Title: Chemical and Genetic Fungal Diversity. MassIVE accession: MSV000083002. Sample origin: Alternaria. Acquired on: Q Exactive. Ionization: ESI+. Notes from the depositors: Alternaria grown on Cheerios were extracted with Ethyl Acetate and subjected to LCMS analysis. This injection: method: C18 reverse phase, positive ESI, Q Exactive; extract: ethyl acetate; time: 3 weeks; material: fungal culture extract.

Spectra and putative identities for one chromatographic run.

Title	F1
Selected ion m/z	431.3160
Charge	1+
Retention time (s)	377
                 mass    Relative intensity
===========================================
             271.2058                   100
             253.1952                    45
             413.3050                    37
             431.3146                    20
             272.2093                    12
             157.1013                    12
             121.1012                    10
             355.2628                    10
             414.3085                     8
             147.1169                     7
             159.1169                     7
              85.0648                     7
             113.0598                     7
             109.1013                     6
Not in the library, but it fragments like diosgenin (CC1CCC2(OC1)OC1CC3C4CC=C5CC(O)CCC5(C)C4CCC3(C)C1C2C) offset by +15.9949 = +O. Ion C27H43O4+, neutral C27H42O4. The scaffold is a hypothesis.
Assigned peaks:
431.3146 precursor
271.2058 C19H27O+
253.1952 C19H25+
159.1169 C12H15+
157.1013 C12H13+
147.1169 C11H15+
109.1013 C8H13+

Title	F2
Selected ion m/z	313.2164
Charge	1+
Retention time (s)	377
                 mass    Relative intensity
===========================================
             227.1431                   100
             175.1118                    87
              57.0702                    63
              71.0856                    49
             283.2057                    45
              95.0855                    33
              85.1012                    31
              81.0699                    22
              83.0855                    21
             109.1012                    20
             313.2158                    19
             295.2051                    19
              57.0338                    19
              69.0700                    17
Ion formula C21H29O2+; adduct and structure open. (p = 0.99).
Assigned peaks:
313.2158 precursor
295.2051 C21H27O+ (loss of H2O)
283.2057 C20H27O+ (loss of CH2O)
227.1431 C16H19O+ (loss of C5H10O)
175.1118 C12H15O+
109.1012 C8H13+
95.0855 C7H11+
85.1012 C6H13+
83.0855 C6H11+
81.0699 C6H9+
71.0856 C5H11+
69.0700 C5H9+
57.0702 C4H9+
57.0338 C3H5O+

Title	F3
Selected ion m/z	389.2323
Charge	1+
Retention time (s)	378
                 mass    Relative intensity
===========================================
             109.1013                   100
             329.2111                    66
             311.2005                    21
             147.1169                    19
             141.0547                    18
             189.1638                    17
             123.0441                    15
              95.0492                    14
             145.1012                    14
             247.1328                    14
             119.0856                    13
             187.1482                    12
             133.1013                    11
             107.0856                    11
Ion formula C23H33O5+; adduct and structure open. Class: Prenol lipids. (p = 1.00).
Assigned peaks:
329.2111 C21H29O3+ (loss of C2H4O2)
311.2005 C21H27O2+ (loss of C2H6O3)
247.1328 C15H19O3+
189.1638 C14H21+
187.1482 C14H19+
147.1169 C11H15+
145.1012 C11H13+
141.0547 C7H9O3+
133.1013 C10H13+
123.0441 C7H7O2+
119.0856 C9H11+
109.1013 C8H13+
107.0856 C8H11+
95.0492 C6H7O+

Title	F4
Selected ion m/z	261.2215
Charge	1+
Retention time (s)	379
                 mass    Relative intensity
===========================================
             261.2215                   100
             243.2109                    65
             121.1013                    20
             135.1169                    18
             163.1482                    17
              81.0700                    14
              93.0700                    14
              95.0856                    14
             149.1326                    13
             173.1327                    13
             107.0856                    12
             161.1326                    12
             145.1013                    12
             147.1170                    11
Ion formula C18H29O+; adduct and structure open. (p = 1.00).
Assigned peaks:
261.2215 precursor
243.2109 C18H27+ (loss of H2O)
173.1327 C13H17+ (loss of C5H12O)
163.1482 C12H19+ (loss of C6H10O)
161.1326 C12H17+
149.1326 C11H17+
147.1170 C11H15+
145.1013 C11H13+
135.1169 C10H15+
107.0856 C8H11+
95.0856 C7H11+
93.0700 C7H9+
81.0700 C6H9+

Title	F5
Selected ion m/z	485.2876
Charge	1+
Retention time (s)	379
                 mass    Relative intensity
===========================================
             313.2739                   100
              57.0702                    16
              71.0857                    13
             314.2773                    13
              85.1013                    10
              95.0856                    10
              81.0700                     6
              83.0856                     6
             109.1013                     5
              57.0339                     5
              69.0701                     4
Level 3: C22H45O9P | [M+H]+ | LPG 16:0 or isomer. Belongs to lysophosphatidylglycerol.
Assigned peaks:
313.2739 C19H37O3+
109.1013 C8H13+
